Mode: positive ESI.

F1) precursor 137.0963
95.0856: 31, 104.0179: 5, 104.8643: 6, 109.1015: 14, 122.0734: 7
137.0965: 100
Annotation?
The ion is C9H13O+. Retention time: 15.3 min.
Candidates for C9H12O [M+H]+, with the chance of each: 2-prop-1-en-2-ylcyclohex-3-en-1-one, C=C(C)C1C=CCCC1=O: 0.24; 3-oxatetracyclo[3.3.2.02,4.06,8]decane, C1C2C1C1CCC2C2OC12: 0.05; 1,3-dimethylbicyclo[3.2.0]hept-3-en-6-one, CC1=CC2C(=O)CC2(C)C1: 0.03; 3-cyclohexa-1,3-dien-1-ylpropanal, O=CCCC1=CC=CCC1: 0.03; none of these: 0.65
Peak assignments: m/z 137.0965 precursor; m/z 122.0734 C8H10O+•; m/z 109.1015 C8H13+; m/z 95.0856 C7H11+

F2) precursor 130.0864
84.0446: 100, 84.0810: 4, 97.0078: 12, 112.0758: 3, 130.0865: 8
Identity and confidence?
The ion is C6H12NO2+. Retention time: 15.8 min.
Peak assignments: m/z 130.0865 precursor; m/z 84.0446 C4H6NO+

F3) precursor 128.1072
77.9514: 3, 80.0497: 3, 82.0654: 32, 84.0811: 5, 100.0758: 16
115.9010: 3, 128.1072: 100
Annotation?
The ion is C7H14NO+. Retention time: 15.3 min.
Peak assignments: m/z 128.1072 precursor; m/z 100.0758 C5H10NO+; m/z 84.0811 C5H10N+; m/z 82.0654 C5H8N+; m/z 80.0497 C5H6N+

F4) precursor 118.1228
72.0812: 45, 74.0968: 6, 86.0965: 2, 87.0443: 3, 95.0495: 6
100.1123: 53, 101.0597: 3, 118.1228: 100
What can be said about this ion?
Best structure, with high confidence: N,N-Diethylethanolamine, CCN(CC)CCO (C6H15NO, [M+H]+). Likely class: Organonitrogen compounds. Retention time: 15.5 min.
Candidates for C6H15NO [M+H]+, with the chance of each: N,N-Diethylethanolamine, CCN(CC)CCO: 0.96; none of these: 0.04
Peak assignments: m/z 118.1228 precursor; m/z 100.1123 C6H14N+; m/z 74.0968 C4H12N+; m/z 72.0812 C4H10N+

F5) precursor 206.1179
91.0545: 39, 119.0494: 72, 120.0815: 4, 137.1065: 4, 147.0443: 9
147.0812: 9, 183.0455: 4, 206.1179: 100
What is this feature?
The ion is C12H16NO2+. Retention time: 15.5 min.
Peak assignments: m/z 206.1179 precursor; m/z 147.0812 C10H11O+; m/z 147.0443 C9H7O2+; m/z 120.0815 C8H10N+; m/z 119.0494 C8H7O+; m/z 91.0545 C7H7+

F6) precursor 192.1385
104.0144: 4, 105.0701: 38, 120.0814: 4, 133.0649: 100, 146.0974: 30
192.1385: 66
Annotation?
The ion is C12H18NO+. Retention time: 15.3 min.
Peak assignments: m/z 192.1385 precursor; m/z 146.0974 C10H12N+; m/z 133.0649 C9H9O+; m/z 105.0701 C8H9+

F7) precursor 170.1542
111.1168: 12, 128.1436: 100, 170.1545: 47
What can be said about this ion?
Ion C10H20NO+, likely [M+H]+ of C10H19NO; structure open. Retention time: 14.8 min.
Peak assignments: m/z 170.1545 precursor; m/z 128.1436 C8H18N+; m/z 111.1168 C8H15+

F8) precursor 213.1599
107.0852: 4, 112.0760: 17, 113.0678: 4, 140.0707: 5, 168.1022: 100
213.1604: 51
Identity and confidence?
Ion C11H21N2O2+, likely [M+H]+ of C11H20N2O2; structure open. Retention time: 15.2 min.
Peak assignments: m/z 213.1604 precursor; m/z 168.1022 C9H14NO2+; m/z 140.0707 C7H10NO2+; m/z 112.0760 C6H10NO+; m/z 107.0852 C8H11+

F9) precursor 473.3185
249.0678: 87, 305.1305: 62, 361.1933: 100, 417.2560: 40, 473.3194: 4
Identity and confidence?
Ion C29H46O3P+, likely [M+H]+ of C29H45O3P; structure open. Retention time: 14.8 min.
Candidates for C29H45O3P [M+H]+, with the chance of each: CC(C)(C)c1ccc(OP(C)(=O)Oc2ccc(C(C)(C)C)cc2C(C)(C)C)c(C(C)(C)C)c1: 0.25; bis(2,4-ditert-butylphenyl) methyl phosphite, COP(Oc1ccc(C(C)(C)C)cc1C(C)(C)C)Oc1ccc(C(C)(C)C)cc1C(C)(C)C: 0.14; Cc1cc(C(C)(C)C)c(OP(O)Oc2ccc(C(C)(C)C)cc2C(C)(C)C)c(C(C)(C)C)c1: 0.11; none of these: 0.50
Peak assignments: m/z 473.3194 precursor; m/z 417.2560 C25H38O3P+; m/z 361.1933 C21H30O3P+; m/z 305.1305 C17H22O3P+; m/z 249.0678 C13H14O3P+

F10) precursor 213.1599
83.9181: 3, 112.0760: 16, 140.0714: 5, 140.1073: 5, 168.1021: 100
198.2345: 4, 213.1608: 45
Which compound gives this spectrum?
Ion C11H21N2O2+, likely [M+H]+ of C11H20N2O2; structure open. Retention time: 14.9 min.
Peak assignments: m/z 213.1608 precursor; m/z 168.1021 C9H14NO2+; m/z 140.1073 C8H14NO+; m/z 140.0714 C7H10NO2+; m/z 112.0760 C6H10NO+

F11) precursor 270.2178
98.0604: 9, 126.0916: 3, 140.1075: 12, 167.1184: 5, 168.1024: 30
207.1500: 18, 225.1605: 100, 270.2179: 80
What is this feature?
Ion C14H28N3O2+, likely [M+H]+ of C14H27N3O2; structure open. Retention time: 15.2 min.
Peak assignments: m/z 270.2179 precursor; m/z 225.1605 C12H21N2O2+; m/z 207.1500 C12H19N2O+; m/z 168.1024 C9H14NO2+; m/z 167.1184 C9H15N2O+; m/z 140.1075 C8H14NO+; m/z 98.0604 C5H8NO+

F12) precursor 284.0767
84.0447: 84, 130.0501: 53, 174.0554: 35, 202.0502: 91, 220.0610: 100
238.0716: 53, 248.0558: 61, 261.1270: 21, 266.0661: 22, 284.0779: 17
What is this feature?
Ion C12H14NO7+, likely [M+H]+ of C12H13NO7; structure open. Likely class: Carboxylic acids and derivatives. Retention time: 15.6 min.
Candidates for C12H13NO7 [M+H]+, with the chance of each: O=C(O)CCC(Nc1cc(C(=O)O)ccc1O)C(=O)O: 0.21; O=C(O)CCC(Nc1c(O)cccc1C(=O)O)C(=O)O: 0.04; none of these: 0.75
Peak assignments: m/z 284.0779 precursor; m/z 266.0661 C12H12NO6+; m/z 248.0558 C12H10NO5+; m/z 238.0716 C11H12NO5+; m/z 220.0610 C11H10NO4+; m/z 202.0502 C11H8NO3+; m/z 174.0554 C10H8NO2+; m/z 130.0501 C5H8NO3+; m/z 84.0447 C4H6NO+

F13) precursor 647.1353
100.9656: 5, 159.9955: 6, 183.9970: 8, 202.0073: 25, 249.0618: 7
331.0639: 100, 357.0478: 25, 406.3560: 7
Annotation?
Unassigned. Retention time: 14.9 min.

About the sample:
Organism or sample type: Solanum lycopersicum
Acquired on: Q Exactive
This injection: extract: methanol-water (1:1); material: Skin; method: Scherzo column, positive ESI, Q Exactive
Data set: Tomato Endophyte Positive Mode
Tags: Tomato, Endophyte
Repository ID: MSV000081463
